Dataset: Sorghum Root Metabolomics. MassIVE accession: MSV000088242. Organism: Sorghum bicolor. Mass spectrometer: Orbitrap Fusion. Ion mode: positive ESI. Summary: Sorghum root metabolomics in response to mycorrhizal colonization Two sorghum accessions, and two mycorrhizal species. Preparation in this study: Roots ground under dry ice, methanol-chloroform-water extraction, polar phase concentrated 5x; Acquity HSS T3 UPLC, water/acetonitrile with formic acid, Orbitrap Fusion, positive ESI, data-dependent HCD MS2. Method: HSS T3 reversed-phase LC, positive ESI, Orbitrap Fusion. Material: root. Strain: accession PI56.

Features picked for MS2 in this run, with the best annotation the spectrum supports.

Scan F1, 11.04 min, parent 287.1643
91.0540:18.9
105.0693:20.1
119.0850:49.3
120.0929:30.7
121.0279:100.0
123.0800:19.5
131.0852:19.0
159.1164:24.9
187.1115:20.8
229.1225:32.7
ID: Fragment formulas: 229.1225 C15H17O2+, 121.0279 C7H5O2+, 119.0850 C9H11+. Ion formula C18H23O3+; adduct and structure open.

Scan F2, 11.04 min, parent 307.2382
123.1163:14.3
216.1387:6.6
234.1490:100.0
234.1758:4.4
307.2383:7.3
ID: Peaks explained: 234.1490 C14H20NO2+, 123.1163 C9H15+. Ion formula C18H31N2O2+; adduct and structure open.
Chance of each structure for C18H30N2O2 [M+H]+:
CC1CCC2C(=O)N(C3CC(C)(C)NC(C)(C)C3)C(=O)C2C1, p=0.23
CC1CCCc2c1c(O)n(C1CC(C)(C)NC(C)(C)C1)c2O, p=0.06
other, p=0.71

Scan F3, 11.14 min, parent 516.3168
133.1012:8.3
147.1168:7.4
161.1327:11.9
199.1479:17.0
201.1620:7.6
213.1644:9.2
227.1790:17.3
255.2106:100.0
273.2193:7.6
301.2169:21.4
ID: Main product ions: 255.2106 C19H27+, 227.1790 C17H23+, 199.1479 C15H19+, 161.1327 C12H17+. Likely formula C26H42O9 ([M+NH4]+, ion C26H46NO9+).

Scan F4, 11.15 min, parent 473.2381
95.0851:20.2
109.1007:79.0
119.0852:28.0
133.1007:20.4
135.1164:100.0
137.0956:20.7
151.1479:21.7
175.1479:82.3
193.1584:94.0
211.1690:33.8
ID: Fragments: 211.1690 C13H23O2+, 193.1584 C13H21O+, 175.1479 C13H19+, 135.1164 C10H15+, 119.0852 C9H11+, 109.1007 C8H13+. Ion formula C23H37O10+; adduct and structure open. Class: Fatty Acyls.

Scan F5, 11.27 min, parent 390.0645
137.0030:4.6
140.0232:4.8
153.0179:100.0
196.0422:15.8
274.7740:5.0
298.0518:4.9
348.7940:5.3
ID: Not annotated.

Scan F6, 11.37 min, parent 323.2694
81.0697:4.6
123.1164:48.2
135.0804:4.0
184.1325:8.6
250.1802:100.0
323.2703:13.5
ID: Main product ions: 250.1802 C15H24NO2+, 184.1325 C10H18NO2+, 123.1164 C9H15+, 81.0697 C6H9+. Likely formula C19H34N2O2 ([M+H]+, ion C19H35N2O2+).
Chance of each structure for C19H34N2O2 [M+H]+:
CCC(C)Cc1c(C)c(O)n(C2CC(C)(C)NC(C)(C)C2)c1O, p=0.26
CCCCCCC1CC(=O)N(C2CC(C)(C)NC(C)(C)C2)C1=O (in silico), p=0.13
CCC(C)C1C(=O)N(C2CC(C)(C)NC(C)(C)C2)C(=O)C1(C)C, p=0.04
other, p=0.57

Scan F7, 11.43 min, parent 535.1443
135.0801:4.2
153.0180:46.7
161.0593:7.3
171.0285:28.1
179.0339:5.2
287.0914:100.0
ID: Fragments: 287.0914 C16H15O5+, 179.0339 C9H7O4+, 171.0285 C7H7O5+, 161.0593 C10H9O2+, 153.0180 C7H5O4+, 135.0801 C9H11O+. Ion formula C25H27O13+; adduct and structure open. Class: Flavonoids.

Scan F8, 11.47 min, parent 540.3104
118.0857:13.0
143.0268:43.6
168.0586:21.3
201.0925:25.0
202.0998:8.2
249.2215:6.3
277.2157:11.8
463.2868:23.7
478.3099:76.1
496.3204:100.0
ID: Not annotated.

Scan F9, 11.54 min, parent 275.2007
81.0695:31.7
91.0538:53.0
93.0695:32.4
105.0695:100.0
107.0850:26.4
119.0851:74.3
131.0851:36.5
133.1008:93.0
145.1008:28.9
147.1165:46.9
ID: Fragment formulas: 133.1008 C10H13+, 119.0851 C9H11+, 105.0695 C8H9+, 91.0538 C7H7+. Ion formula C18H27O2+; adduct and structure open. Class: Fatty Acyls.

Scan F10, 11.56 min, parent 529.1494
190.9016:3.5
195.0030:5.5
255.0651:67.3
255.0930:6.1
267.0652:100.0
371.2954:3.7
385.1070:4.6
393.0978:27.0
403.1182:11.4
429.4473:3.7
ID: Likely formula C30H24O9 ([M+H]+, ion C30H25O9+).
Chance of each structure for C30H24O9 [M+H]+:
Mahuannin D, Oc1ccc(C2Oc3c(c(O)cc4c3C3CC(c5ccc(O)cc5)(Oc5cc(O)cc(O)c53)O4)CC2O)cc1, p=0.25
Oc1ccc(C2Oc3c(cc(O)c4c3C3CC(c5ccc(O)cc5)(Oc5cc(O)cc(O)c53)O4)CC2O)cc1 (in silico), p=0.06
other, p=0.69

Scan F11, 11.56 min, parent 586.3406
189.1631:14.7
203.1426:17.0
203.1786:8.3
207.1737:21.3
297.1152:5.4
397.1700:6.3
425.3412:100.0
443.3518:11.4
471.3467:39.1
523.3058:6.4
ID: Fragment formulas: 425.3412 C29H45O2+, 207.1737 C14H23O+, 203.1426 C14H19O+, 189.1631 C14H21+. Likely formula C30H48O8S ([M+NH4]+, ion C30H52NO8S+). Class: Prenol lipids.

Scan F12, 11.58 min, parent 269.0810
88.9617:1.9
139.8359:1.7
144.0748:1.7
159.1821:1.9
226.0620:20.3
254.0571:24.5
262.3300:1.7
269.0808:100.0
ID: Likely formula C16H12O4 ([M+H]+, ion C16H13O4+). Class: Flavonoids.
Chance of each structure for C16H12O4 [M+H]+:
Tectochrysin, COc1cc(O)c2c(=O)cc(-c3ccccc3)oc2c1, p=0.12
Trigraecum, COc1cc2c(=O)cc(-c3ccccc3)oc2cc1O, p=0.03
other, p=0.85

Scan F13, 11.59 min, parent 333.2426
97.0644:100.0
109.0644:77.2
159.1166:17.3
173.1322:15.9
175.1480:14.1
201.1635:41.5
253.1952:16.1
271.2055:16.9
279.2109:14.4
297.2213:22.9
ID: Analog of 17alpha-hydroxyprogesterone (CC(=O)C1(O)CCC2C3CC=C4CC(=O)CCC4(C)C3CCC21C); mass difference +2.0157, +H2. Formula C21H32O3, [M+H]+. Most simply two more hydrogens (a reduced form), position undetermined. Treat the relationship as a lead only.

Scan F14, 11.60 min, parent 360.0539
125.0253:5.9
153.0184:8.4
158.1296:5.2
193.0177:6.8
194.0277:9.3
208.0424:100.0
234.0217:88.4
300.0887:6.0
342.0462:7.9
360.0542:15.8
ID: Peaks explained: 234.0217 C11H8NO3S+, 208.0424 C10H10NO2S+, 153.0184 C7H5O4+. Likely formula C17H13NO6S ([M+H]+, ion C17H14NO6S+).

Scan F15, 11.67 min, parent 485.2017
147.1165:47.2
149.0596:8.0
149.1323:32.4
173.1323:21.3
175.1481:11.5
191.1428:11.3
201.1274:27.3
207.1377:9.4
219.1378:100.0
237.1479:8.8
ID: Peaks explained: 219.1378 C14H19O2+, 147.1165 C11H15+. Ion formula C23H33O11+; adduct and structure open.

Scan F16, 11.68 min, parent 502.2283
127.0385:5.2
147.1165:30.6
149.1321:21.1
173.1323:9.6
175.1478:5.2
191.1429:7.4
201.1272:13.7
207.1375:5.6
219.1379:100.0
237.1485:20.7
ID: Main product ions: 237.1485 C14H21O3+, 219.1379 C14H19O2+, 201.1272 C14H17O+, 173.1323 C13H17+, 149.1321 C11H17+, 147.1165 C11H15+. Likely formula C23H32O11 ([M+NH4]+, ion C23H36NO11+).

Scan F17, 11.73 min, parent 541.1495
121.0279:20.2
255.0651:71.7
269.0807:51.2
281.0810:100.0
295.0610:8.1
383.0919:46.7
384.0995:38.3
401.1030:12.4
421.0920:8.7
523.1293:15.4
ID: Unknown.

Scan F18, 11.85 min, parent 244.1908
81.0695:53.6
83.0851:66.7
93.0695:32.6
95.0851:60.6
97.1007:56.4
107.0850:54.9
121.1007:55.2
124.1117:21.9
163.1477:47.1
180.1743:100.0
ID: Fragment formulas: 180.1743 C12H22N+, 95.0851 C7H11+, 83.0851 C6H11+. Ion formula C13H26NO3+; adduct and structure open. Class: Fatty Acyls.

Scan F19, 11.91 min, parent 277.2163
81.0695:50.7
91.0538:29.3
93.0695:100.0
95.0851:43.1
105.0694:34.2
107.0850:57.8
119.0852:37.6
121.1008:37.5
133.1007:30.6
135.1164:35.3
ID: Main product ions: 121.1008 C9H13+, 119.0852 C9H11+, 107.0850 C8H11+, 95.0851 C7H11+, 93.0695 C7H9+, 81.0695 C6H9+. Ion formula C18H29O2+; adduct and structure open.

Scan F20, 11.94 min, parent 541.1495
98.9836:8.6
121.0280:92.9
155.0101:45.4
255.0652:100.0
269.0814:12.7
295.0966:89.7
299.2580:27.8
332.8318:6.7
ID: No confident match or formula.

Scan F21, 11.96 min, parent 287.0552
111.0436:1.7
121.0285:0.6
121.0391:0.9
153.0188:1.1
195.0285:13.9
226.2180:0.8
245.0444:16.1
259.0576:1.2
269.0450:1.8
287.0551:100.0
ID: Assigned ions: 245.0444 C13H9O5+, 195.0285 C9H7O5+. Ion formula C15H11O6+; adduct and structure open. Class: Coumarins and derivatives.

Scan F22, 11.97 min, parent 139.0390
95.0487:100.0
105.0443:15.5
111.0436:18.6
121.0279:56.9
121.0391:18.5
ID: Fragment formulas: 121.0279 C7H5O2+, 111.0436 C6H7O2+, 95.0487 C6H7O+. Likely formula C7H6O3 ([M+H]+, ion C7H7O3+).
Chance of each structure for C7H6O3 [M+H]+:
4-Hydroxybenzoic acid, O=C(O)c1ccc(O)cc1, p=0.23
3-hydroxybenzoic acid, O=C(O)c1cccc(O)c1, p=0.12
Salicylic acid, O=C(O)c1ccccc1O, p=0.03
other, p=0.62

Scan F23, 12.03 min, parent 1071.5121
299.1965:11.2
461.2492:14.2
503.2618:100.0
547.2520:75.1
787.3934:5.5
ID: Unassigned.

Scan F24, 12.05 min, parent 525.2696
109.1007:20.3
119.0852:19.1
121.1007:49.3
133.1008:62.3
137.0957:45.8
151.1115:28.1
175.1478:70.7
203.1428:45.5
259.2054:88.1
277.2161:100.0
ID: Main product ions: 277.2161 C18H29O2+, 259.2054 C18H27O+, 175.1478 C13H19+, 133.1008 C10H13+. Best ion formula, uncertain: C27H41O10+.

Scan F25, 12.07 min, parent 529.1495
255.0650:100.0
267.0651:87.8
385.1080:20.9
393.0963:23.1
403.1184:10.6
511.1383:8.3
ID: Likely formula C30H24O9 ([M+H]+, ion C30H25O9+).
Chance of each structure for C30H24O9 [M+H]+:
Mahuannin D, Oc1ccc(C2Oc3c(c(O)cc4c3C3CC(c5ccc(O)cc5)(Oc5cc(O)cc(O)c53)O4)CC2O)cc1, p=0.26
Oc1ccc(C2Oc3c(cc(O)c4c3C3CC(c5ccc(O)cc5)(Oc5cc(O)cc(O)c53)O4)CC2O)cc1 (in silico), p=0.06
other, p=0.68

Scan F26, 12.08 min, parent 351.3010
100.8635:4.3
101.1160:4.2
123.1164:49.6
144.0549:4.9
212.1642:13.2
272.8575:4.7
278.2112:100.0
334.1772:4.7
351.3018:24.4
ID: Likely formula C21H38N2O2 ([M+H]+, ion C21H39N2O2+).
Chance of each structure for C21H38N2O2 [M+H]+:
CCCCCCCCC1CC(=O)N(C2CC(C)(C)NC(C)(C)C2)C1=O, p=0.23
CCC1C(=O)N(C2CC(C)(C)NC(C)(C)C2)C(=O)C1C(C)(CC)CC, p=0.05
CCC(C)(C)CC1C(=O)N(C2CC(C)(C)NC(C)(C)C2)C(=O)C1(C)C, p=0.04
other, p=0.68

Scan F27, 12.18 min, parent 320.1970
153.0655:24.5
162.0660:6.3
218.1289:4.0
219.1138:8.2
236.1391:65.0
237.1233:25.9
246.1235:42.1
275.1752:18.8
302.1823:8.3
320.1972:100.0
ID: Peaks explained: 275.1752 C16H23N2O2+, 246.1235 C13H16N3O2+, 237.1233 C12H17N2O3+, 236.1391 C12H18N3O2+, 162.0660 C8H8N3O+, 153.0655 C7H9N2O2+. Likely formula C17H25N3O3 ([M+H]+, ion C17H26N3O3+).

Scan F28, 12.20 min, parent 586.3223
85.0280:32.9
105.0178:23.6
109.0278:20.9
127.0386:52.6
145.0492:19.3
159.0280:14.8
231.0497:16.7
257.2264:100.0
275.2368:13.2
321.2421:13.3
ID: Main product ions: 257.2264 C19H29+, 127.0386 C6H7O3+, 85.0280 C4H5O2+. Likely formula C29H44O11 ([M+NH4]+, ion C29H48NO11+).

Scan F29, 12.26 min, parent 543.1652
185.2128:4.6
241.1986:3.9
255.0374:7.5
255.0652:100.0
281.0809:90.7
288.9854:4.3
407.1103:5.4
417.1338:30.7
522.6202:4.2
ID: No annotation.

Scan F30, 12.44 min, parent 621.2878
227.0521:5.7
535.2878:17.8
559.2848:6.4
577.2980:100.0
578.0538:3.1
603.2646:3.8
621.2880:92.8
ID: Likely formula C30H46O12 ([M+Na]+, ion C30H46NaO12+).

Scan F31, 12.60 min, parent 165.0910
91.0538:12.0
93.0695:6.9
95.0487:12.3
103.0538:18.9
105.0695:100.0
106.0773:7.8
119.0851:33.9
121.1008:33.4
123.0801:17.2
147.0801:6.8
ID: Fragment formulas: 121.1008 C9H13+, 119.0851 C9H11+, 105.0695 C8H9+, 103.0538 C8H7+, 95.0487 C6H7O+, 91.0538 C7H7+. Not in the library, but it fragments like 6-Methylcoumarin (Cc1ccc2oc(=O)ccc2c1) offset by +4.0313 = +H4. Formula C10H12O2, [M+H]+. Likely change: four more hydrogens. The scaffold is a hypothesis.

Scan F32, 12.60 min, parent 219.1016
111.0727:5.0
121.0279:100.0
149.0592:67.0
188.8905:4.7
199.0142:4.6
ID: Fragment formulas: 149.0592 C9H9O2+, 121.0279 C7H5O2+. Ion formula C13H15O3+; adduct and structure open.
Chance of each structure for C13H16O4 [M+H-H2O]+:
4-(4-ethoxyphenyl)-2-methyl-4-oxobutanoic acid, CCOc1ccc(C(=O)CC(C)C(=O)O)cc1, p=0.35
5-(4-ethoxyphenyl)-5-oxopentanoic acid, CCOc1ccc(C(=O)CCCC(=O)O)cc1, p=0.09
4-(4-ethoxyphenyl)-3-methyl-4-oxobutanoic acid, CCOc1ccc(C(=O)C(C)CC(=O)O)cc1, p=0.06
other, p=0.50

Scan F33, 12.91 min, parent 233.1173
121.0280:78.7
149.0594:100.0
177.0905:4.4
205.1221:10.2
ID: Fragments: 205.1221 C13H17O2+, 177.0905 C11H13O2+, 149.0594 C9H9O2+, 121.0280 C7H5O2+. Ion formula C14H17O3+; adduct and structure open. Class: Organooxygen compounds.

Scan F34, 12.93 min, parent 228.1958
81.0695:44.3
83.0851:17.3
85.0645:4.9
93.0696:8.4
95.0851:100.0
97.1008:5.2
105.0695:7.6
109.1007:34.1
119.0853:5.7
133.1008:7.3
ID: Assigned ions: 109.1007 C8H13+, 105.0695 C8H9+, 95.0851 C7H11+, 93.0696 C7H9+, 83.0851 C6H11+, 81.0695 C6H9+. Ion formula C13H26NO2+; adduct and structure open.

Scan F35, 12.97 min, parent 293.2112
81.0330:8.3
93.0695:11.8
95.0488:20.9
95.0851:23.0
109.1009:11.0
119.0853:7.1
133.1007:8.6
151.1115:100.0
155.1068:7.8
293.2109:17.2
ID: Ion formula C18H29O3+; adduct and structure open.

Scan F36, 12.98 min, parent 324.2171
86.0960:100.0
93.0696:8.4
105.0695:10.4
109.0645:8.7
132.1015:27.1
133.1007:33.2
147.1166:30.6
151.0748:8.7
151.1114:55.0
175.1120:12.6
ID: Diagnostic: 86.0960 leucine/isoleucine immonium. [M+H]+ of C18H29NO4. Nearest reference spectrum JA-L-Ile, CCC=CCC1C(=O)CCC1CC(=O)NC(C(=O)O)C(C)CC; the fit is partial, so an isomer is as likely. Class: Organic acids and derivatives > Carboxylic acids and derivatives.

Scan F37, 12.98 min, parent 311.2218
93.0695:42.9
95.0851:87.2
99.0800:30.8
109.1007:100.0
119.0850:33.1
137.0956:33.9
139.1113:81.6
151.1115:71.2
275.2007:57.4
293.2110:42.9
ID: Peaks explained: 275.2007 C18H27O2+, 151.1115 C10H15O+, 139.1113 C9H15O+, 109.1007 C8H13+, 95.0851 C7H11+, 93.0695 C7H9+. Ion formula C18H31O4+; adduct and structure open.

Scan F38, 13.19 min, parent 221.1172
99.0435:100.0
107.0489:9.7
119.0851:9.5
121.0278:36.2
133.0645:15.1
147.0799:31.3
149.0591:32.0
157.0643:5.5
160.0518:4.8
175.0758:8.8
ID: Fragments: 149.0591 C9H9O2+, 147.0799 C10H11O+, 133.0645 C9H9O+, 121.0278 C7H5O2+, 107.0489 C7H7O+, 99.0435 C5H7O2+. Ion formula C13H17O3+; adduct and structure open.
